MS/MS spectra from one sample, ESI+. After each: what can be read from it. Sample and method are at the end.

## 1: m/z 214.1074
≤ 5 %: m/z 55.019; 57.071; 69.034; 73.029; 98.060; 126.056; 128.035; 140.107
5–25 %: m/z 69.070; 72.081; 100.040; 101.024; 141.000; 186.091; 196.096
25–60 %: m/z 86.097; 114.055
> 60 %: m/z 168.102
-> Composition C10H16NO4+; not identified further. It comes off at 2.6 min.
Assigned peaks: m/z 69.070 C5H9+; m/z 72.081 C4H10N+; m/z 73.029 C3H5O2+; m/z 86.097 C5H12N+; m/z 98.060 C5H8NO+; m/z 100.040 C4H6NO2+; m/z 101.024 C4H5O3+; m/z 114.055 C5H8NO2+; m/z 126.056 C6H8NO2+ (C4H8O2 lost); m/z 140.107 C8H14NO+ (C2H2O3 lost); m/z 168.102 C9H14NO2+ (CH2O2 lost)

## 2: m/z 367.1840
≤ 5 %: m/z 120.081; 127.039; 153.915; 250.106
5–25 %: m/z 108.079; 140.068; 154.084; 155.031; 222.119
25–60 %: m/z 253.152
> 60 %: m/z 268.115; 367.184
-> Likely formula C16H28N2O6 ([M+Na]+, ion C16H28N2NaO6+). Class: Carboxylic acids and derivatives. It comes off at 2.5 min.
Assigned peaks: m/z 108.079 C5H11NNa+; m/z 120.081 C8H10N+; m/z 127.039 C6H7O3+; m/z 140.068 C5H11NNaO2+; m/z 154.084 C6H13NNaO2+; m/z 250.106 C11H17NNaO4+; m/z 253.152 C11H22N2NaO3+; m/z 268.115 C11H19NNaO5+ (C5H9NO lost); m/z 367.184 precursor

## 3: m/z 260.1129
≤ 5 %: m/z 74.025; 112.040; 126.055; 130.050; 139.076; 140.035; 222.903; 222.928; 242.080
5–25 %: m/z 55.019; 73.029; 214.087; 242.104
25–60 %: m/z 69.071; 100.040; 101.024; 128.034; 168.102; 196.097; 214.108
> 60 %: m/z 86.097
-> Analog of 2-(3-carboxypropanoylamino)-3-methylpentanoic acid (CCC(C)C(NC(=O)CCC(=O)O)C(=O)O); mass difference +27.9949, +CO. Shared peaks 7, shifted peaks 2. That gives C11H17NO6 ([M+H]+). The formula is firmer than the structure. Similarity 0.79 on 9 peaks. It comes off at 2.6 min.
Assigned peaks: m/z 55.019 C3H3O+; m/z 69.071 C5H9+; m/z 73.029 C3H5O2+; m/z 86.097 C5H12N+; m/z 100.040 C4H6NO2+; m/z 101.024 C4H5O3+; m/z 112.040 C5H6NO2+; m/z 126.055 C6H8NO2+; m/z 128.034 C5H6NO3+; m/z 168.102 C9H14NO2+ (C2H4O4 lost); m/z 196.097 C10H14NO3+ (CH2O2 + H2O lost); m/z 214.108 C10H16NO4+ (CH2O2 lost)

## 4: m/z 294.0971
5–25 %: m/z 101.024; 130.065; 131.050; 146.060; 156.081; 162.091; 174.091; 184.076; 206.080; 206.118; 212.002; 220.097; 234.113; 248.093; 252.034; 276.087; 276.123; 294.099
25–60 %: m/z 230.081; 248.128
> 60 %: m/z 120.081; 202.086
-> Likely formula C14H15NO6 ([M+H]+, ion C14H16NO6+). Class: Carboxylic acids and derivatives. It comes off at 2.5 min.
Assigned peaks: m/z 101.024 C4H5O3+; m/z 120.081 C8H10N+; m/z 130.065 C9H8N+; m/z 131.050 C9H7O+; m/z 146.060 C9H8NO+; m/z 156.081 C11H10N+; m/z 162.091 C10H12NO+; m/z 174.091 C11H12NO+; m/z 184.076 C12H10NO+; m/z 202.086 C12H12NO2+ (C2H4O4 lost); m/z 206.118 C12H16NO2+ (C2O4 lost); m/z 220.097 C12H14NO3+ (C2H2O3 lost); m/z 230.081 C13H12NO3+ (CH2O2 + H2O lost); m/z 248.093 C13H14NO4+ (CH2O2 lost); m/z 276.087 C14H14NO5+ (H2O lost); m/z 294.099 precursor
Chance of each structure for C14H15NO6 [M+H]+: O=C(O)CCC(=O)C(=O)NC(Cc1ccccc1)C(=O)O (in silico), p=0.19; O=C(CCC(=O)C(=O)O)NC(Cc1ccccc1)C(=O)O (in silico), p=0.03; other, p=0.78

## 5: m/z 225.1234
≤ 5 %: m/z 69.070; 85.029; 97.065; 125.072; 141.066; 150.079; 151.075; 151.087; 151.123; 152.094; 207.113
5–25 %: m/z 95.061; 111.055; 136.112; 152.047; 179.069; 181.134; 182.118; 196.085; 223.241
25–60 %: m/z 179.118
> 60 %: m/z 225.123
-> Likely formula C11H16N2O3 ([M+H]+, ion C11H17N2O3+). It comes off at 2.6 min.
Assigned peaks: m/z 69.070 C5H9+; m/z 85.029 C4H5O2+; m/z 95.061 C5H7N2+; m/z 111.055 C5H7N2O+; m/z 125.072 C6H9N2O+; m/z 136.112 C9H14N+ (C2H3NO3 lost); m/z 141.066 C6H9N2O2+ (C5H8O lost); m/z 151.075 C9H11O2+ (C2H6N2O lost); m/z 151.087 C8H11N2O+ (C3H6O2 lost); m/z 151.123 C9H15N2+ (C2H2O3 lost); m/z 152.047 C8H8O3+•; m/z 152.094 C8H12N2O+•; m/z 179.118 C10H15N2O+ (CH2O2 lost); m/z 181.134 C10H17N2O+ (CO2 lost); m/z 182.118 C10H16NO2+ (HNCO lost); m/z 196.085 C9H12N2O3+•; m/z 207.113 C11H15N2O2+ (H2O lost); m/z 225.123 precursor

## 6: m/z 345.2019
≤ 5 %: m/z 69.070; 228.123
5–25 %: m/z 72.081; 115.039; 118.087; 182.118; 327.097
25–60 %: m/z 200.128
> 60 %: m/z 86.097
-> Likely formula C16H28N2O6 ([M+H]+, ion C16H29N2O6+). It comes off at 2.6 min.
Assigned peaks: m/z 72.081 C4H10N+; m/z 86.097 C5H12N+; m/z 115.039 C5H7O3+; m/z 118.087 C5H12NO2+; m/z 182.118 C10H16NO2+; m/z 200.128 C10H18NO3+

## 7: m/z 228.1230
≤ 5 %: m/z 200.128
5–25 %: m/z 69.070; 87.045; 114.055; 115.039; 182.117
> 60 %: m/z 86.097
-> Composition C11H18NO4+; not identified further. It comes off at 2.6 min.
Assigned peaks: m/z 69.070 C5H9+; m/z 86.097 C5H12N+; m/z 87.045 C4H7O2+; m/z 114.055 C5H8NO2+; m/z 115.039 C5H7O3+; m/z 182.117 C10H16NO2+ (CH2O2 lost)

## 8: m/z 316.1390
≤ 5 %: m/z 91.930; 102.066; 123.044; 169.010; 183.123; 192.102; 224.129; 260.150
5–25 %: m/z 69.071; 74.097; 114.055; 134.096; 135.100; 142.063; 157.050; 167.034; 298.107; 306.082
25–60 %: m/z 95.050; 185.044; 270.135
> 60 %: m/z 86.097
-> Likely formula C14H21NO7 ([M+H]+, ion C14H22NO7+). Class: Carboxylic acids and derivatives. It comes off at 2.6 min.
Assigned peaks: m/z 69.071 C5H9+; m/z 74.097 C4H12N+; m/z 86.097 C5H12N+; m/z 95.050 C6H7O+; m/z 114.055 C5H8NO2+; m/z 123.044 C7H7O2+; m/z 134.096 C9H12N+; m/z 157.050 C7H9O4+; m/z 167.034 C8H7O4+; m/z 185.044 C8H9O5+; m/z 192.102 C11H14NO2+; m/z 224.129 C12H18NO3+ (C2H4O4 lost); m/z 260.150 C12H22NO5+ (C2O2 lost); m/z 270.135 C13H20NO5+ (CH2O2 lost)

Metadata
Listed for the study as a whole: Botrytis cinerea, Bacillus subtilis
Mass spectrometer: Q Exactive HF
Preparation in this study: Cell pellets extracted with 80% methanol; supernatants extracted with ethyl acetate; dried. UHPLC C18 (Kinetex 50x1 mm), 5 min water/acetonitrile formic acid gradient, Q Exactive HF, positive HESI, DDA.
Study design: Time-course untargeted metabolomics of Botrytis cinerea monocultures and cocultures with wild-type or extracellular matrix mutant Bacillus subtilis at 6, 24 and 48 h. Cell fractions were extracted with methanol and supernatants with ethyl acetate. Botrytis was also treated with purified TasA or fengycin.
This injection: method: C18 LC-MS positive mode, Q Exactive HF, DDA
Data set: Botrytis-Bacillus - Interaction
MassIVE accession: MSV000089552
